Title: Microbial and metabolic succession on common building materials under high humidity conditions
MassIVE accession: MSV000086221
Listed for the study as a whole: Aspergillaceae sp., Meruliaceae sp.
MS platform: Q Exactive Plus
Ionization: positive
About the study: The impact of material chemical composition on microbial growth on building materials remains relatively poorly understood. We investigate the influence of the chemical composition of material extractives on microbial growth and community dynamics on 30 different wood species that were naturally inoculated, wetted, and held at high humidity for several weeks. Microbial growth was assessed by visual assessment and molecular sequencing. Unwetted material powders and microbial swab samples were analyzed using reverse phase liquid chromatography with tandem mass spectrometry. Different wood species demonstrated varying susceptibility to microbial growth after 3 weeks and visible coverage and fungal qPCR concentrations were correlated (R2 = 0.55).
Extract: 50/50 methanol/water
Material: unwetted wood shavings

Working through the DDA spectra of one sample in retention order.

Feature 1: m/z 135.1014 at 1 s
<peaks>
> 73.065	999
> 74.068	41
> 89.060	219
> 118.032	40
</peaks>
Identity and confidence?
Composition C6H15O3+; not identified further. Likely class: Organooxygen compounds. (p = 1.00).
Peak assignments: 89.060: C4H9O2+ (C2H6O lost); 73.065: C4H9O+ (C2H6O2 lost)

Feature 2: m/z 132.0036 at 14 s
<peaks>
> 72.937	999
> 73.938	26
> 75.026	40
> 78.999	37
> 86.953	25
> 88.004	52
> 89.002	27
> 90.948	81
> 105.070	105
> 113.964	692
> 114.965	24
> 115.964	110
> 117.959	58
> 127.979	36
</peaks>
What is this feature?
Unassigned.

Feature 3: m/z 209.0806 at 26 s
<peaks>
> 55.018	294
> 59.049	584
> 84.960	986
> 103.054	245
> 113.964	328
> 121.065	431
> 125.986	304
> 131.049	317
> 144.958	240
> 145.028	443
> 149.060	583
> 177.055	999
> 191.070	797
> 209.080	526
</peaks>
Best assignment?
Composition C11H13O4+; not identified further. (p = 1.00).
Chance of each structure for C11H12O4 [M+H]+: Sinapaldehyde, COc1cc(C=CC=O)cc(OC)c1O: 0.19; Methyl ferulate, COC(=O)C=Cc1ccc(O)c(OC)c1: 0.06; none of these: 0.75
Peak assignments: 209.080: precursor; 191.070: C11H11O3+ (H2O lost); 177.055: C10H9O3+ (CH4O lost); 149.060: C9H9O2+ (C2H4O2 lost); 145.028: C9H5O2+ (C2H8O2 lost); 131.049: C9H7O+ (C2H6O3 lost); 121.065: C8H9O+ (C3H4O3 lost); 103.054: C8H7+; 59.049: C3H7O+; 55.018: C3H3O+

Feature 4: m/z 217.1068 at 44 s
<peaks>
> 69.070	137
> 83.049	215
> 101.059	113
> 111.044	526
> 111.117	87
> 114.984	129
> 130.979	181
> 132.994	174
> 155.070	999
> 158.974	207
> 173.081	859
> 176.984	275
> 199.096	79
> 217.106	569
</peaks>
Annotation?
Composition C10H17O5+; not identified further. (p = 0.99).
Chance of each structure: Lactone G (AA-DEG), O=C1CCCCC(=O)OCCOCCO1 as [M+H]+: 0.30; bis(2-hydroxyethyl) hexanedioate, O=C(CCCCC(=O)OCCO)OCCO as [M+H-H2O]+: 0.10; 6-[2-(2-hydroxyethoxy)ethoxy]-6-oxohexanoic acid, O=C(O)CCCCC(=O)OCCOCCO as [M+H-H2O]+: 0.09; none of these: 0.51
Peak assignments: 217.106: precursor; 199.096: C10H15O4+ (H2O lost); 173.081: C8H13O4+ (C2H4O lost); 155.070: C8H11O3+ (C2H6O2 lost); 111.117: C8H15+; 111.044: C6H7O2+; 101.059: C5H9O2+; 83.049: C5H7O+; 69.070: C5H9+

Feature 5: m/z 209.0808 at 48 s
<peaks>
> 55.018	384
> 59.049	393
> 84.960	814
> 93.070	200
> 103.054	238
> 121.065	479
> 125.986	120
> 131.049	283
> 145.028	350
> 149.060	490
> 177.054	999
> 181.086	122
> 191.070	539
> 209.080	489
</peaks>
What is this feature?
Composition C11H13O4+; not identified further. (p = 1.00).
Chance of each structure for C11H12O4 [M+H]+: Sinapaldehyde, COc1cc(C=CC=O)cc(OC)c1O: 0.19; Methyl ferulate, COC(=O)C=Cc1ccc(O)c(OC)c1: 0.06; none of these: 0.75
Peak assignments: 209.080: precursor; 191.070: C11H11O3+ (H2O lost); 181.086: C10H13O3+ (CO lost); 177.054: C10H9O3+ (CH4O lost); 149.060: C9H9O2+ (C2H4O2 lost); 145.028: C9H5O2+ (C2H8O2 lost); 131.049: C9H7O+ (C2H6O3 lost); 121.065: C8H9O+ (C3H4O3 lost); 103.054: C8H7+; 93.070: C7H9+; 59.049: C3H7O+; 55.018: C3H3O+

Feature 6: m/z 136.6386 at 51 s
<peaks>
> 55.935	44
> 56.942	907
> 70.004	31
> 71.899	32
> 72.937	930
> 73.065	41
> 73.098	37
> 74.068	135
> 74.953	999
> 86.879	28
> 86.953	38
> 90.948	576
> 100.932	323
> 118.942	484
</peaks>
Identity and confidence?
Unassigned.

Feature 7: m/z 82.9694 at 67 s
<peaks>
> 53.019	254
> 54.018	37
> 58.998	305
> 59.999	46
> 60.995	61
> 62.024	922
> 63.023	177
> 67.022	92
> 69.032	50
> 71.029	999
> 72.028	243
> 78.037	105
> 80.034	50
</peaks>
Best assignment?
Unassigned.

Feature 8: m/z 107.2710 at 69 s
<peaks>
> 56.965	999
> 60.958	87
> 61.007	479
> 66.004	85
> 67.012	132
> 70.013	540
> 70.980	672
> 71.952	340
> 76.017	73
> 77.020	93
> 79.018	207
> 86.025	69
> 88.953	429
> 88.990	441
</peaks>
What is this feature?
Unassigned.

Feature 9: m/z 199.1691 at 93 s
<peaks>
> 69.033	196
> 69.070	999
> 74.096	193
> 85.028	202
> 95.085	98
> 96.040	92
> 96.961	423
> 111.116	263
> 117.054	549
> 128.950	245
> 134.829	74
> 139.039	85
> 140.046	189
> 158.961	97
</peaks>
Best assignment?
Composition C12H23O2+; not identified further. (p = 0.98).
Chance of each structure for C12H22O2 [M+H]+: Citronellyl acetate, CC(=O)OCCC(C)CCC=C(C)C: 0.21; Citronellyloxyacetaldehyde, CC(C)=CCCC(C)CCOCC=O: 0.07; none of these: 0.72
Peak assignments: 111.116: C8H15+ (C4H8O2 lost); 95.085: C7H11+; 85.028: C4H5O2+; 69.070: C5H9+; 69.033: C4H5O+

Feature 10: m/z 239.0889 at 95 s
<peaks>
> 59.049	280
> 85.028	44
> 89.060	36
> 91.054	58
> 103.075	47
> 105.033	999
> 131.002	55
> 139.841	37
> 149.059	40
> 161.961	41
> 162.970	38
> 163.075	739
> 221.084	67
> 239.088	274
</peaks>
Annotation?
Composition C10H16NaO5+; not identified further. This ion alone may not settle the call. (p = 0.90).
Peak assignments: 239.088: precursor; 163.075: C10H11O2+ (H5NaO3 lost); 149.059: C9H9O2+ (CH7NaO3 lost); 105.033: C7H5O+; 103.075: C5H11O2+; 91.054: C7H7+; 85.028: C4H5O2+; 59.049: C3H7O+

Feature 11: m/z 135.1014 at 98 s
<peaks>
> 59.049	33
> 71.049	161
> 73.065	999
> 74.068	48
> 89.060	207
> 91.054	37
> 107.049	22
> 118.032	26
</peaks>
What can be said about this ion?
Composition C6H15O3+; not identified further. May be an in-source fragment. (p = 1.00).
Peak assignments: 89.060: C4H9O2+ (C2H6O lost); 73.065: C4H9O+ (C2H6O2 lost); 71.049: C4H7O+ (C2H8O2 lost)

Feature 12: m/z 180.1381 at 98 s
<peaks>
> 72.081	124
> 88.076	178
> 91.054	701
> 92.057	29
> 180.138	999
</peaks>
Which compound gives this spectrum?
Composition C11H18NO+; not identified further. (p = 1.00).
Peak assignments: 180.138: precursor; 91.054: C7H7+ (C4H11NO lost); 88.076: C4H10NO+ (C7H8 lost); 72.081: C4H10N+
